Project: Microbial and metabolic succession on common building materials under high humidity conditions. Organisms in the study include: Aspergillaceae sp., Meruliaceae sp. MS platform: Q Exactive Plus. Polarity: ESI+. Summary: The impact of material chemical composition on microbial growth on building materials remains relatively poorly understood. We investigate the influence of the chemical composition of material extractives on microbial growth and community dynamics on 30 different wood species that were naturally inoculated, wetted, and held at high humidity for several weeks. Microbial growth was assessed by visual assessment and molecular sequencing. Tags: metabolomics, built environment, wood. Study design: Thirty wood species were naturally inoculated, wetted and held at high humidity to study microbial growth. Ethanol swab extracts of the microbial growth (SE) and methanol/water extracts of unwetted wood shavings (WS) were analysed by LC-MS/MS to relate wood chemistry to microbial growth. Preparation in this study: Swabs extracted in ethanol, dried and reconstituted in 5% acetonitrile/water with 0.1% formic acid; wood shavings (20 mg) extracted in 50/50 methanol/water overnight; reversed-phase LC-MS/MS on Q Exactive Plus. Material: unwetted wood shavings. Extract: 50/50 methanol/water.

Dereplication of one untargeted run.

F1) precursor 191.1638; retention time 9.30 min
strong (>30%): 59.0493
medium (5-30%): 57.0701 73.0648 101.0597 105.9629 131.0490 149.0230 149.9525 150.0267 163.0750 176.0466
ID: Ion C10H23O3+, likely [M+H]+ of C10H22O3; structure open. Likely class: Organooxygen compounds. Estimated probability 0.93.
Ranked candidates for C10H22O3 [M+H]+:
- 1-(1-butoxypropan-2-yloxy)propan-2-ol, CCCCOCC(C)OCC(C)O 0.17
- 3-(3-butoxypropoxy)propan-1-ol, CCCCOCCCOCCCO (in silico) 0.03
- other 0.80

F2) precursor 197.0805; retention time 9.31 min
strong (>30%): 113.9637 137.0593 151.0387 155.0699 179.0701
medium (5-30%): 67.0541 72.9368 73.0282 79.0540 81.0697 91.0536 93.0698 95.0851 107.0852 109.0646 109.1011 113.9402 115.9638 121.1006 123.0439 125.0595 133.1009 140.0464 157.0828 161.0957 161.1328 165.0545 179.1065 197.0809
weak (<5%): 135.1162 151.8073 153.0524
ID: Ion formula C10H13O4+; adduct and structure open. Possibly formed in the source. Estimated probability 1.00.

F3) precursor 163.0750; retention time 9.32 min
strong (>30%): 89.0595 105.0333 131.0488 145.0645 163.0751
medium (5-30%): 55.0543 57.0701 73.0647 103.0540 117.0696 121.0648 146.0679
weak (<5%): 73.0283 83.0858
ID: Ion formula C10H11O2+; adduct and structure open. Possibly formed in the source. Estimated probability 1.00.

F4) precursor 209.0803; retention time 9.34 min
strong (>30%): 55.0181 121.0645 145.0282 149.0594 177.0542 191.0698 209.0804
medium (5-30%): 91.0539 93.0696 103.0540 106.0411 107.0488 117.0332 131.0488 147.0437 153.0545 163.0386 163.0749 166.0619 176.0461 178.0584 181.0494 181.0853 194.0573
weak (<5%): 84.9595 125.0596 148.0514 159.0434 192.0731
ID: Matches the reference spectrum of Sinapaldehyde. Formula C11H12O4, ion [M+H]+, structure COc1cc(C=CC=O)cc(OC)c1O. Compound class: Phenols.

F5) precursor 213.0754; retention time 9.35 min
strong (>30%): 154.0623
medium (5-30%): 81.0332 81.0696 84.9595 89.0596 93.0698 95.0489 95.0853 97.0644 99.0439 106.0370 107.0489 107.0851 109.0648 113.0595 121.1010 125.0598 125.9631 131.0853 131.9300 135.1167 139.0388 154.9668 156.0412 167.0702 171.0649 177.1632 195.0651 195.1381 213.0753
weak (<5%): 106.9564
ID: Ion C10H13O5+, likely [M+H]+ of C10H12O5; structure open. Estimated probability 1.00.
Ranked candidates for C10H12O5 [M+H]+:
- Methyl syringate, COC(=O)c1cc(OC)c(O)c(OC)c1 0.39
- 3,4,5-Trimethoxybenzoic acid, COc1cc(C(=O)O)cc(OC)c1OC 0.07
- Danielone, COc1cc(C(=O)CO)cc(OC)c1O 0.04
- other 0.50

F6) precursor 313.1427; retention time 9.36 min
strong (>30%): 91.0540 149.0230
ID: Benzyl butyl phthalate, CCCCOC(=O)c1ccccc1C(=O)OCc1ccccc1 or a close isomer (C19H20O4, [M+H]+). Likely class: Benzene and substituted derivatives. Estimated probability 0.98.
Ranked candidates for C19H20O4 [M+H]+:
- Benzyl butyl phthalate, CCCCOC(=O)c1ccccc1C(=O)OCc1ccccc1 0.48
- other 0.52

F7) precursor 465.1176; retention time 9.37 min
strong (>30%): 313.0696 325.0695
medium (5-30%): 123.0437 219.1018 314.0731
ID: Ion formula C25H21O9+; adduct and structure open. Estimated probability 0.99.

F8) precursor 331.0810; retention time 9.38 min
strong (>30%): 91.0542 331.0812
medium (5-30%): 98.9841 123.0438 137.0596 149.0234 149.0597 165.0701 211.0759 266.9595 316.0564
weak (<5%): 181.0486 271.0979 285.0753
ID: Ion formula C17H15O7+; adduct and structure open. Estimated probability 0.96.

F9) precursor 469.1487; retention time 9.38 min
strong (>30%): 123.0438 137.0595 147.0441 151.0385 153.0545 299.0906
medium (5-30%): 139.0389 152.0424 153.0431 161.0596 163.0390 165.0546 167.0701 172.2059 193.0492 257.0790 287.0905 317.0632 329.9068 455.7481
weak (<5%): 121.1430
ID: Ion C25H25O9+, likely [M+H]+ of C25H24O9; structure open. Likely class: Flavonoids. Estimated probability 0.96.

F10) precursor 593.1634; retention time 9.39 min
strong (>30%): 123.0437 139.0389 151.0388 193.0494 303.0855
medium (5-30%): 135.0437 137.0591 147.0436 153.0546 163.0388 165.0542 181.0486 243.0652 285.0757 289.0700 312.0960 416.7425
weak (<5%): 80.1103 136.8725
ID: Ion C31H29O12+, likely [M+H]+ of C31H28O12; structure open. Likely class: Flavonoids. Estimated probability 0.98.
Ranked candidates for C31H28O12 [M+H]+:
- 8,8'-Methylenebiscatechin, Oc1ccc(C2Oc3c(Cc4c(O)cc(O)c5c4OC(c4ccc(O)c(O)c4)C(O)C5)c(O)cc(O)c3CC2O)cc1O 0.10
- Oc1ccc(C2Oc3cc(O)c(Cc4c(O)cc(O)c5c4OC(c4ccc(O)c(O)c4)C(O)C5)c(O)c3CC2O)cc1O 0.09
- Oc1ccc(C2Oc3cc(O)c(Cc4c(O)cc5c(c4O)CC(O)C(c4ccc(O)c(O)c4)O5)c(O)c3CC2O)cc1O 0.08
- other 0.73

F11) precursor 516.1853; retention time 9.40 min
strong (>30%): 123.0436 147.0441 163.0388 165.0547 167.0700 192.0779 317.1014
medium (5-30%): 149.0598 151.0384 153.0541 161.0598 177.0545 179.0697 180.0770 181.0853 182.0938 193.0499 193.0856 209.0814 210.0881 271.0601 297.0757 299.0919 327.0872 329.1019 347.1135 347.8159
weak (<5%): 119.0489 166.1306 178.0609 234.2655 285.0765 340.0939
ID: Ion C26H30NO10+, likely [M+NH4]+ of C26H26O10; structure open. Estimated probability 0.98.

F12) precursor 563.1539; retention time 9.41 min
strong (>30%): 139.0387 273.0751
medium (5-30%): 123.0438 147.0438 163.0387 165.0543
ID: Ion formula C30H27O11+; adduct and structure open. Likely class: Flavonoids. Estimated probability 0.99.
